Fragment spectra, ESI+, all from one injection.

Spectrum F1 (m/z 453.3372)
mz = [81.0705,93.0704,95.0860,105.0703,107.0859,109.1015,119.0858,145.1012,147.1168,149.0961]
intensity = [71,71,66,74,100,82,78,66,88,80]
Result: Ion formula C30H45O3+; adduct and structure open. Class: Prenol lipids. tR 221 s.
Peak assignments: 149.0961 = C10H13O+; 147.1168 = C11H15+; 145.1012 = C11H13+; 119.0858 = C9H11+; 109.1015 = C8H13+; 107.0859 = C8H11+; 105.0703 = C8H9+; 95.0860 = C7H11+; 93.0704 = C7H9+; 81.0705 = C6H9+

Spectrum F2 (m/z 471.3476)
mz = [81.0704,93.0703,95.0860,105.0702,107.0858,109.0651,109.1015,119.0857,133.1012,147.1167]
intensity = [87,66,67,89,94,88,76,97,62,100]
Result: Ion formula C30H47O4+; adduct and structure open. tR 223 s.
Peak assignments: 147.1167 = C11H15+; 119.0857 = C9H11+; 109.1015 = C8H13+; 109.0651 = C7H9O+; 107.0858 = C8H11+; 105.0702 = C8H9+; 95.0860 = C7H11+; 93.0703 = C7H9+; 81.0704 = C6H9+

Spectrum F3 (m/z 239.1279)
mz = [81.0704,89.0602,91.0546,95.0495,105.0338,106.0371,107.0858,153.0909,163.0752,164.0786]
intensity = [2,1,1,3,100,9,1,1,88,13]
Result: Ion C13H19O4+, likely [M+H]+ of C13H18O4; structure open. Class: Benzene and substituted derivatives. tR 223 s.
Peak assignments: 163.0752 = C10H11O2+ (loss of C3H8O2); 105.0338 = C7H5O+

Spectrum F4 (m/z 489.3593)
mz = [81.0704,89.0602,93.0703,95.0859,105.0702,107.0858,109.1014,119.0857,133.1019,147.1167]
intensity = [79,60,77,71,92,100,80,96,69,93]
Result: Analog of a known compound (CC(C(O)C=CC(C)(C)O)C1CCC2(C)C3C(=O)C=C4C(CCC(O)C4(C)C)C3(C)CCC12C); mass difference +15.9949, +O. So [M+H]+ of C30H48O5. Reads as an extra oxygen (hydroxylated or oxidized form). The scaffold is a hypothesis. tR 224 s.
Peak assignments: 147.1167 = C11H15+; 119.0857 = C9H11+; 109.1014 = C8H13+; 107.0858 = C8H11+; 105.0702 = C8H9+; 95.0859 = C7H11+; 93.0703 = C7H9+; 81.0704 = C6H9+

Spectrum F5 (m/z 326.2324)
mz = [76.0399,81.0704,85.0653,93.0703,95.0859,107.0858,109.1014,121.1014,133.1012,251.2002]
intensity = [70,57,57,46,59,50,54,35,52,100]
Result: Ion formula C18H32NO4+; adduct and structure open. Class: Carboxylic acids and derivatives. tR 224 s.
Peak assignments: 251.2002 = C16H27O2+ (loss of C2H5NO2); 121.1014 = C9H13+; 109.1014 = C8H13+; 107.0858 = C8H11+; 95.0859 = C7H11+; 93.0703 = C7H9+; 85.0653 = C5H9O+; 81.0704 = C6H9+; 76.0399 = C2H6NO2+

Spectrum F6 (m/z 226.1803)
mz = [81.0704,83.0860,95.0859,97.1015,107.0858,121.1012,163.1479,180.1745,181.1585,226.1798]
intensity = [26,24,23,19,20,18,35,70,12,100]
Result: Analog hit: Brassylic acid | O=C(O)CCCCCCCCCCCC(=O)O | [M+H-H2O]+ | delta -0.9840 | +HN -O. That gives C13H24NO2+. Suggests O replaced by NH (such as acid to amide). The formula is firmer than the structure. tR 225 s.
Peak assignments: 226.1798 = C13H24NO2+ precursor; 181.1585 = C12H21O+ (loss of CH3NO); 180.1745 = C12H22N+ (loss of CH2O2); 163.1479 = C12H19+ (loss of CH5NO2); 121.1012 = C9H13+; 107.0858 = C8H11+; 97.1015 = C7H13+; 95.0859 = C7H11+; 83.0860 = C6H11+; 81.0704 = C6H9+

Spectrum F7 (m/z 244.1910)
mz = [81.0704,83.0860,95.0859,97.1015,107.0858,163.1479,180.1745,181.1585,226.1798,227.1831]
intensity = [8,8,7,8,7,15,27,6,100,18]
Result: Ion C13H26NO3+, likely [M+H]+ of C13H25NO3; structure open. Class: Fatty Acyls. tR 225 s.
Possible structures for C13H25NO3 [M+H]+ (probability): 13-amino-13-oxotridecanoic acid, NC(=O)CCCCCCCCCCCC(=O)O (in silico) (0.21); none of these (0.79)
Peak assignments: 226.1798 = C13H24NO2+ (loss of H2O); 181.1585 = C12H21O+ (loss of CH5NO2); 180.1745 = C12H22N+ (loss of CH2O2 + H2O); 163.1479 = C12H19+ (loss of CH7NO3); 107.0858 = C8H11+; 97.1015 = C7H13+; 95.0859 = C7H11+; 83.0860 = C6H11+; 81.0704 = C6H9+

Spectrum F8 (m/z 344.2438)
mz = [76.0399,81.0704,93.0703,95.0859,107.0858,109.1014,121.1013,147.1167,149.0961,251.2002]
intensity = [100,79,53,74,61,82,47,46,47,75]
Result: Ion C18H34NO5+, likely [M+H]+ of C18H33NO5; structure open. Class: Carboxylic acids and derivatives. tR 226 s.
Possible structures for C18H33NO5 [M+H]+ (probability): O=C(O)CNC(=O)CCCCCCCCC(=O)CCCCCCO (in silico) (0.09); 16-(carboxymethylamino)-16-oxohexadecanoic acid, O=C(O)CCCCCCCCCCCCCCC(=O)NCC(=O)O (in silico) (0.03); none of these (0.88)
Peak assignments: 251.2002 = C16H27O2+ (loss of C2H7NO3); 149.0961 = C10H13O+; 147.1167 = C11H15+; 121.1013 = C9H13+; 109.1014 = C8H13+; 107.0858 = C8H11+; 95.0859 = C7H11+; 93.0703 = C7H9+; 81.0704 = C6H9+; 76.0399 = C2H6NO2+

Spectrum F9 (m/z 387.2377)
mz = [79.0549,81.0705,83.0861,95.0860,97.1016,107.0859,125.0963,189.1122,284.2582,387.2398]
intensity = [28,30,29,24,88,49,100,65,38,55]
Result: Ion formula C20H35O7+; adduct and structure open. tR 233 s.
Peak assignments: 387.2398 = C20H35O7+ precursor; 189.1122 = C9H17O4+; 125.0963 = C8H13O+; 107.0859 = C8H11+; 97.1016 = C7H13+; 95.0860 = C7H11+; 83.0861 = C6H11+; 81.0705 = C6H9+; 79.0549 = C6H7+

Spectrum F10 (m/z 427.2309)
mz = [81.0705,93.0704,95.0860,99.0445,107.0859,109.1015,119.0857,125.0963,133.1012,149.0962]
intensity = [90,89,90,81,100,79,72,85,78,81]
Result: No annotation. tR 233 s.

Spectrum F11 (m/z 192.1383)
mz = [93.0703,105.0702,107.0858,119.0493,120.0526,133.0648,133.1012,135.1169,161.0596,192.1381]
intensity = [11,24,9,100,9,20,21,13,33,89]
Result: Ion formula C12H18NO+; adduct and structure open. tR 235 s.
Peak assignments: 192.1381 = C12H18NO+ precursor; 135.1169 = C10H15+ (loss of C2H3NO); 133.0648 = C9H9O+ (loss of C3H9N); 119.0493 = C8H7O+ (loss of C4H11N); 107.0858 = C8H11+ (loss of C4H7NO); 105.0702 = C8H9+ (loss of C4H9NO); 93.0703 = C7H9+ (loss of C5H9NO)

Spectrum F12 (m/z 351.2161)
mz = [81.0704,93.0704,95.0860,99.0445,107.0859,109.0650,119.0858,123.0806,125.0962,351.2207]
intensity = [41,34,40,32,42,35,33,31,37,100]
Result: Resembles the [M+H-H2O]+ spectrum of FA 18:3;O2 (m/z 293.2111); the precursor differs by +C2H2O2. That gives C20H31O5+. The link is tentative. tR 235 s.
Peak assignments: 351.2207 = C20H31O5+ precursor; 125.0962 = C8H13O+; 123.0806 = C8H11O+; 119.0858 = C9H11+; 109.0650 = C7H9O+; 107.0859 = C8H11+; 95.0860 = C7H11+; 93.0704 = C7H9+; 81.0704 = C6H9+

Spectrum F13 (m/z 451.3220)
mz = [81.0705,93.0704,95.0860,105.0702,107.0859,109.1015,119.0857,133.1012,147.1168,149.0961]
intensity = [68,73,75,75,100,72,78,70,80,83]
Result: Level 3: related to the [M+H-H2O]+ ion of enoxolone, CC1(C(=O)O)CCC2(C)CCC3(C)C(=CC(=O)C4C5(C)CCC(O)C(C)(C)C5CCC43C)C2C1, with -H2 (-2.0157 Da). Ion formula C30H43O3+. The formula is firmer than the structure. tR 236 s.
Peak assignments: 149.0961 = C10H13O+; 147.1168 = C11H15+; 119.0857 = C9H11+; 109.1015 = C8H13+; 107.0859 = C8H11+; 105.0702 = C8H9+; 95.0860 = C7H11+; 93.0704 = C7H9+; 81.0705 = C6H9+

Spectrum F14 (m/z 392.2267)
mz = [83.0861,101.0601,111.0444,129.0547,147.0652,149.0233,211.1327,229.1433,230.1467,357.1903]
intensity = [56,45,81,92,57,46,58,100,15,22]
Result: Ion C18H34NO8+, likely [M+NH4]+ of C18H30O8; structure open. tR 236 s.
Possible structures for C18H30O8 [M+NH4]+ (probability): 6-[6-(5-carboxypentanoyloxy)hexoxy]-6-oxohexanoic acid, O=C(O)CCCCC(=O)OCCCCCCOC(=O)CCCCC(=O)O (0.16); 6-[4-(5-carboxypentanoyloxy)hexoxy]-6-oxohexanoic acid, CCC(CCCOC(=O)CCCCC(=O)O)OC(=O)CCCCC(=O)O (0.04); CC(CCCOC(=O)CCCCC(=O)O)COC(=O)CCCCC(=O)O (0.04); 6-[5-(5-carboxypentanoyloxy)hexoxy]-6-oxohexanoic acid, CC(CCCCOC(=O)CCCCC(=O)O)OC(=O)CCCCC(=O)O (0.04); CC(CCOC(=O)CCCCC(=O)O)CCOC(=O)CCCCC(=O)O (0.03); none of these (0.69)
Peak assignments: 357.1903 = C18H29O7+ (loss of H2O + NH3); 229.1433 = C12H21O4+; 211.1327 = C12H19O3+; 149.0233 = C8H5O3+; 147.0652 = C6H11O4+; 129.0547 = C6H9O3+; 111.0444 = C6H7O2+; 101.0601 = C5H9O2+; 83.0861 = C6H11+

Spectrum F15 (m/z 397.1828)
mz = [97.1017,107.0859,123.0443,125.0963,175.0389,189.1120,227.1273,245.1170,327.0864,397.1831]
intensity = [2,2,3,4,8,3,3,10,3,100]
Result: Ion C18H30NaO8+, likely [M+Na]+ of C18H30O8; structure open. Another ion of the same compound would help confirm this. tR 237 s.
Peak assignments: 397.1831 = C18H30NaO8+ precursor; 245.1170 = C15H17O3+; 227.1273 = C12H19O4+; 189.1120 = C9H17O4+; 175.0389 = C10H7O3+; 125.0963 = C8H13O+; 123.0443 = C7H7O2+; 107.0859 = C8H11+; 97.1017 = C7H13+

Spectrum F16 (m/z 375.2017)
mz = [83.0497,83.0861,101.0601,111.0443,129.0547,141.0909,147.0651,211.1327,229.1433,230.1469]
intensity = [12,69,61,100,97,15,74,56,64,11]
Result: Ion formula probably C18H31O8+. tR 237 s.
Peak assignments: 229.1433 = C12H21O4+; 211.1327 = C12H19O3+; 147.0651 = C6H11O4+; 141.0909 = C8H13O2+; 129.0547 = C6H9O3+; 111.0443 = C6H7O2+; 101.0601 = C5H9O2+; 83.0861 = C6H11+; 83.0497 = C5H7O+

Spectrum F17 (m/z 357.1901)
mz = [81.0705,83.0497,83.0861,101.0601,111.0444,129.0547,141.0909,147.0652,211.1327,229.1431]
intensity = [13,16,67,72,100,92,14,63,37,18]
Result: Ion formula C18H29O7+; adduct and structure open. tR 238 s.
Peak assignments: 229.1431 = C12H21O4+; 211.1327 = C12H19O3+; 147.0652 = C6H11O4+; 141.0909 = C8H13O2+; 129.0547 = C6H9O3+; 111.0444 = C6H7O2+; 101.0601 = C5H9O2+; 83.0861 = C6H11+; 83.0497 = C5H7O+; 81.0705 = C6H9+

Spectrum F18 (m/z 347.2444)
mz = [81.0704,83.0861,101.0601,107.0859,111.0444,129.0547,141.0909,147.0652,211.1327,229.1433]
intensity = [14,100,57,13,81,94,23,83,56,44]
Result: Ion C18H35O6+, likely [M+H]+ of C18H34O6; structure open. Class: Fatty Acyls. tR 238 s.
Possible structures for C18H34O6 [M+H]+ (probability): bis(6-hydroxyhexyl) hexanedioate, O=C(CCCCC(=O)OCCCCCCO)OCCCCCCO (0.21); none of these (0.79)
Peak assignments: 229.1433 = C12H21O4+; 147.0652 = C6H11O4+; 141.0909 = C8H13O2+; 129.0547 = C6H9O3+; 111.0444 = C6H7O2+; 107.0859 = C8H11+; 101.0601 = C5H9O2+; 83.0861 = C6H11+; 81.0704 = C6H9+

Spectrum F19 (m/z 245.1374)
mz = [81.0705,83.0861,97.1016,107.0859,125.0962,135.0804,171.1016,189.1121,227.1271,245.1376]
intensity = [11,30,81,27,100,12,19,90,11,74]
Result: Ion formula C12H21O5+; adduct and structure open. Possibly formed in the source. tR 238 s.
Peak assignments: 245.1376 = C12H21O5+ precursor; 189.1121 = C9H17O4+ (loss of C3H4O); 171.1016 = C9H15O3+ (loss of C3H6O2); 135.0804 = C9H11O+; 125.0962 = C8H13O+; 107.0859 = C8H11+; 97.1016 = C7H13+; 83.0861 = C6H11+; 81.0705 = C6H9+

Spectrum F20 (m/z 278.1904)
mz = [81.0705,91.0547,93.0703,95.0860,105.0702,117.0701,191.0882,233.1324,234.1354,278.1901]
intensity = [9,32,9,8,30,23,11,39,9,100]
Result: Ion formula C20H24N+; adduct and structure open. tR 238 s.
Peak assignments: 278.1901 = C20H24N+ precursor; 233.1324 = C18H17+ (loss of C2H7N); 117.0701 = C9H9+; 105.0702 = C8H9+; 95.0860 = C7H11+; 93.0703 = C7H9+; 91.0547 = C7H7+; 81.0705 = C6H9+

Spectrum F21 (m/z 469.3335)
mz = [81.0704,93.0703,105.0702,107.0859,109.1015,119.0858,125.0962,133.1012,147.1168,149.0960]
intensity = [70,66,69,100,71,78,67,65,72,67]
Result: [M+H]+ of C30H44O4; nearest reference CC1(C(=O)O)CCC2(C)CCC3(C)C(=C2C1)CC(=O)C1C2(C)CCC(=O)C(C)(C)C2CCC13C, or a close isomer. tR 239 s.
Peak assignments: 149.0960 = C10H13O+; 147.1168 = C11H15+; 119.0858 = C9H11+; 109.1015 = C8H13+; 107.0859 = C8H11+; 105.0702 = C8H9+; 93.0703 = C7H9+; 81.0704 = C6H9+

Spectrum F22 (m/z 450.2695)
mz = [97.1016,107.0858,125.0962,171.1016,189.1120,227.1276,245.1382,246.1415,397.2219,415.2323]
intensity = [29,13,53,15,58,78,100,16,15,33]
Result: Ion formula probably C21H40NO9+. tR 239 s.
Peak assignments: 415.2323 = C21H35O8+ (loss of H2O + NH3); 397.2219 = C21H33O7+ (loss of 2 H2O + NH3); 245.1382 = C12H21O5+; 227.1276 = C12H19O4+; 189.1120 = C9H17O4+; 171.1016 = C9H15O3+; 125.0962 = C8H13O+; 107.0858 = C8H11+; 97.1016 = C7H13+

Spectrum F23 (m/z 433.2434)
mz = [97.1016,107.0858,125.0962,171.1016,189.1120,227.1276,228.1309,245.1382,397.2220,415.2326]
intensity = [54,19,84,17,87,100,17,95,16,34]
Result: Ion formula probably C21H37O9+. tR 239 s.
Peak assignments: 415.2326 = C21H35O8+ (loss of H2O); 397.2220 = C21H33O7+ (loss of 2 H2O); 245.1382 = C12H21O5+; 227.1276 = C12H19O4+; 189.1120 = C9H17O4+; 171.1016 = C9H15O3+; 125.0962 = C8H13O+; 107.0858 = C8H11+; 97.1016 = C7H13+

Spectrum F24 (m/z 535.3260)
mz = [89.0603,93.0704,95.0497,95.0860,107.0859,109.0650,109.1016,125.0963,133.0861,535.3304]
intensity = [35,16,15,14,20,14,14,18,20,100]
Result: Level 4: C30H47O8+. tR 240 s.
Peak assignments: 535.3304 = C30H47O8+ precursor; 125.0963 = C8H13O+; 109.1016 = C8H13+; 109.0650 = C7H9O+; 107.0859 = C8H11+; 95.0860 = C7H11+; 95.0497 = C6H7O+; 93.0704 = C7H9+

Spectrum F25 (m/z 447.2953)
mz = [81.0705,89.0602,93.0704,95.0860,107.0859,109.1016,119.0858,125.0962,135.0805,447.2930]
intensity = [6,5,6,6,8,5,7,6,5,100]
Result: Not annotated. tR 241 s.

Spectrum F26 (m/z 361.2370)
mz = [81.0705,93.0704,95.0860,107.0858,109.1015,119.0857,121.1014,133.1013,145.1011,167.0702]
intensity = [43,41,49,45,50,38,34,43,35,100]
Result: Ion formula C22H33O4+; adduct and structure open. tR 241 s.
Peak assignments: 167.0702 = C9H11O3+; 145.1011 = C11H13+; 121.1014 = C9H13+; 119.0857 = C9H11+; 109.1015 = C8H13+; 107.0858 = C8H11+; 95.0860 = C7H11+; 93.0704 = C7H9+; 81.0705 = C6H9+

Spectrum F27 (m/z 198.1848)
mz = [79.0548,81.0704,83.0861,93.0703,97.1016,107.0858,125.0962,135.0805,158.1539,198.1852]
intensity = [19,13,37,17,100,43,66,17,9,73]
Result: Ion formula C12H24NO+; adduct and structure open. tR 241 s.
Peak assignments: 198.1852 = C12H24NO+ precursor; 158.1539 = C9H20NO+ (loss of C3H4); 125.0962 = C8H13O+ (loss of C4H11N); 107.0858 = C8H11+ (loss of C4H13NO); 97.1016 = C7H13+; 93.0703 = C7H9+; 83.0861 = C6H11+; 81.0704 = C6H9+; 79.0548 = C6H7+

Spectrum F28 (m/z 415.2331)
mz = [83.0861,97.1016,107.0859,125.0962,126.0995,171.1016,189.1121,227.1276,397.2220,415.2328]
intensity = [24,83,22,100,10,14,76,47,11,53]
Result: Ion formula C21H35O8+; adduct and structure open. tR 243 s.
Peak assignments: 415.2328 = C21H35O8+ precursor; 397.2220 = C21H33O7+ (loss of H2O); 227.1276 = C12H19O4+; 189.1121 = C9H17O4+; 171.1016 = C9H15O3+; 125.0962 = C8H13O+; 107.0859 = C8H11+; 97.1016 = C7H13+; 83.0861 = C6H11+

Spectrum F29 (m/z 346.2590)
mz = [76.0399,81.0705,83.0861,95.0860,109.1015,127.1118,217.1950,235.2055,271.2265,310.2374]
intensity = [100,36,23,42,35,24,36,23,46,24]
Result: Ion C18H36NO5+, likely [M+H]+ of C18H35NO5; structure open. Class: Carboxylic acids and derivatives. tR 243 s.
Peak assignments: 310.2374 = C18H32NO3+ (loss of 2 H2O); 271.2265 = C16H31O3+ (loss of C2H5NO2); 235.2055 = C16H27O+; 217.1950 = C16H25+; 127.1118 = C8H15O+; 109.1015 = C8H13+; 95.0860 = C7H11+; 83.0861 = C6H11+; 81.0705 = C6H9+; 76.0399 = C2H6NO2+

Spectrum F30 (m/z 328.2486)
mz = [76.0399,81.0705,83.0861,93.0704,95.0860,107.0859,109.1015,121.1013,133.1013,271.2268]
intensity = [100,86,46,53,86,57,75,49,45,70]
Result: Ion formula C18H34NO4+; adduct and structure open. Class: Carboxylic acids and derivatives. tR 243 s.
Peak assignments: 271.2268 = C16H31O3+ (loss of C2H3NO); 121.1013 = C9H13+; 109.1015 = C8H13+; 107.0859 = C8H11+; 95.0860 = C7H11+; 93.0704 = C7H9+; 83.0861 = C6H11+; 81.0705 = C6H9+; 76.0399 = C2H6NO2+

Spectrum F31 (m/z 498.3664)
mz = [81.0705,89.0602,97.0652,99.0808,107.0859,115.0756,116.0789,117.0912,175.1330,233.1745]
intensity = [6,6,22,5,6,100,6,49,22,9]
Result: Ion C24H52NO9+, likely [M+NH4]+ of C24H48O9; structure open. tR 244 s.
Peak assignments: 233.1745 = C12H25O4+; 175.1330 = C9H19O3+; 117.0912 = C6H13O2+; 115.0756 = C6H11O2+; 107.0859 = C8H11+; 99.0808 = C6H11O+; 97.0652 = C6H9O+; 89.0602 = C4H9O2+; 81.0705 = C6H9+

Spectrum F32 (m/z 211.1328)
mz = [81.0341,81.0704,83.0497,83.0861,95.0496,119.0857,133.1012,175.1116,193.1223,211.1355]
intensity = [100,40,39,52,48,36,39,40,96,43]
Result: Ion formula C12H19O3+; adduct and structure open. tR 247 s.
Peak assignments: 211.1355 = C12H19O3+ precursor; 193.1223 = C12H17O2+ (loss of H2O); 175.1116 = C12H15O+ (loss of 2 H2O); 119.0857 = C9H11+ (loss of C3H8O3); 95.0496 = C6H7O+; 83.0861 = C6H11+; 83.0497 = C5H7O+; 81.0704 = C6H9+; 81.0341 = C5H5O+

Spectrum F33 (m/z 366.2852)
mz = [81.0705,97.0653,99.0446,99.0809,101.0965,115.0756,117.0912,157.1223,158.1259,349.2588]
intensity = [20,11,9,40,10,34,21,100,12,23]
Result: Ion C18H40NO6+, likely [M+NH4]+ of C18H36O6; structure open. tR 249 s.
Possible structures for C18H36O6 [M+NH4]+ (probability): CC1COC(C)COC(C)COC(C)COC(C)COC(C)CO1 (0.07); 1,5,9,13,17,21-hexaoxacyclotetracosane, C1COCCCOCCCOCCCOCCCOCCCOC1 (0.04); C=CCOCC(C)OCC(C)OCC(C)OCC(C)OCC(C)O (0.04); none of these (0.85)
Peak assignments: 349.2588 = C18H37O6+ (loss of NH3); 157.1223 = C9H17O2+; 117.0912 = C6H13O2+; 115.0756 = C6H11O2+; 101.0965 = C6H13O+; 99.0809 = C6H11O+; 99.0446 = C5H7O2+; 97.0653 = C6H9O+; 81.0705 = C6H9+

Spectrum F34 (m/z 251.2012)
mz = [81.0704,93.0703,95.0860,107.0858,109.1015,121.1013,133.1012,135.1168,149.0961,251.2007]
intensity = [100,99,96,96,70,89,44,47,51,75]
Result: Ion formula C16H27O2+; adduct and structure open. tR 249 s.
Peak assignments: 251.2007 = C16H27O2+ precursor; 149.0961 = C10H13O+; 135.1168 = C10H15+; 121.1013 = C9H13+; 109.1015 = C8H13+; 107.0858 = C8H11+; 95.0860 = C7H11+; 93.0703 = C7H9+; 81.0704 = C6H9+

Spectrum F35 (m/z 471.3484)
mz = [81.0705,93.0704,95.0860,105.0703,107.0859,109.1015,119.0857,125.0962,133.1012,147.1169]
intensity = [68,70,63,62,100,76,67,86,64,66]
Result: Ion formula C30H47O4+; adduct and structure open. tR 250 s.
Peak assignments: 147.1169 = C11H15+; 125.0962 = C8H13O+; 119.0857 = C9H11+; 109.1015 = C8H13+; 107.0859 = C8H11+; 105.0703 = C8H9+; 95.0860 = C7H11+; 93.0704 = C7H9+; 81.0705 = C6H9+

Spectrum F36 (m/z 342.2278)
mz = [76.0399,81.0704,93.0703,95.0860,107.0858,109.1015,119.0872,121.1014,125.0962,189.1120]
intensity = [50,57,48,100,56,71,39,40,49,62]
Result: Ion formula probably C18H32NO5+. tR 251 s.
Peak assignments: 189.1120 = C9H17O4+; 125.0962 = C8H13O+; 121.1014 = C9H13+; 109.1015 = C8H13+; 107.0858 = C8H11+; 95.0860 = C7H11+; 93.0703 = C7H9+; 81.0704 = C6H9+; 76.0399 = C2H6NO2+

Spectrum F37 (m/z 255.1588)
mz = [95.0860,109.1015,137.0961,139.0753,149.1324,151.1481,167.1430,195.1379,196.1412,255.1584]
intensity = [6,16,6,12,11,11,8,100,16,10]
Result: Ion formula C14H23O4+; adduct and structure open. tR 252 s.
Peak assignments: 255.1584 = C14H23O4+ precursor; 195.1379 = C12H19O2+ (loss of C2H4O2); 167.1430 = C11H19O+ (loss of C3H4O3); 151.1481 = C11H19+; 149.1324 = C11H17+; 139.0753 = C8H11O2+; 137.0961 = C9H13O+; 109.1015 = C8H13+; 95.0860 = C7H11+

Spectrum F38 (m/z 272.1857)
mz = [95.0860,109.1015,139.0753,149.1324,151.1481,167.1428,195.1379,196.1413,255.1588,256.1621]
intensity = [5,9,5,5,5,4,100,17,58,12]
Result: Ion formula C14H26NO4+; adduct and structure open. tR 255 s.
Peak assignments: 255.1588 = C14H23O4+ (loss of NH3); 195.1379 = C12H19O2+ (loss of C2H7NO2); 167.1428 = C11H19O+; 151.1481 = C11H19+; 149.1324 = C11H17+; 139.0753 = C8H11O2+; 109.1015 = C8H13+; 95.0860 = C7H11+

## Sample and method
Source given for the study: environmental samples
Instrument: Q Exactive
Study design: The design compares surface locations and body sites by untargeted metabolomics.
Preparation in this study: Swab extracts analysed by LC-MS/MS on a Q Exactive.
Material: car surface swab
Area: passenger
Data set: MS Human habitat Group 3
